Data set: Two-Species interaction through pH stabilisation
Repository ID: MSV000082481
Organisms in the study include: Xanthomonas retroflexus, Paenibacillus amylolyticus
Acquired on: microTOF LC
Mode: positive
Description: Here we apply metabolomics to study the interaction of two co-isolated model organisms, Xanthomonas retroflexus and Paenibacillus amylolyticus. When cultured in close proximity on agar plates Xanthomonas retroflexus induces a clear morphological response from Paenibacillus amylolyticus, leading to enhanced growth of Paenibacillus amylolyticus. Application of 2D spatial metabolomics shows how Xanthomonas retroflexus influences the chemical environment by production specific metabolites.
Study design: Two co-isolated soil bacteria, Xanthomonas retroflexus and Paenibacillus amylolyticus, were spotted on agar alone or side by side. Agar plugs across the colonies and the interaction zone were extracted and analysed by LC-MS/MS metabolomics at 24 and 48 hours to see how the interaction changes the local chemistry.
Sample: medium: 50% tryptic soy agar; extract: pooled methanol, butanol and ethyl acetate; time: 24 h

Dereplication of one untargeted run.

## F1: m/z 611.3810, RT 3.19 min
171.111 209
183.151 406 C10H19N2O+
199.110 383 C9H15N2O3+
211.147 754
245.188 295 C12H25N2O3+
252.135 196 C12H18N3O3+
270.145 209
342.241 999
343.242 212
367.194 163 C12H27N6O7+
C29H51N6O8+; most likely C29H50N6O8 as [M+H]+. No structure assigned.

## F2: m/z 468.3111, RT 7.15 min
271.265 107 C17H35O2+ (loss of C5H12NO5P)
296.298 60 C19H38NO+ (loss of C3H9O6P)
327.291 999 C20H39O3+ (loss of C2H8NO4P)
328.296 254
Composition C22H47NO7P+; not identified further. Likely class: Glycerophospholipids.

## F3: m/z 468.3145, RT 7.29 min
226.077 43
296.298 153 C19H38NO+ (loss of C3H9O6P)
297.298 62
327.291 999 C20H39O3+ (loss of C2H8NO4P)
328.296 183
Composition C22H47NO7P+; not identified further. Likely class: Glycerophospholipids.

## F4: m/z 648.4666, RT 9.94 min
109.102 86 C8H13+
123.118 61 C9H15+
219.210 51 C16H27+
237.223 65 C16H29O+
280.268 73 C18H34NO+
311.265 41
507.440 999 C32H59O4+ (loss of C2H8NO4P)
508.440 375 C31H58NO4+ (loss of C3H9O4P)
509.449 136
C34H67NO8P+; most likely C34H66NO8P as [M+H]+. No structure assigned. Likely class: Glycerophospholipids.
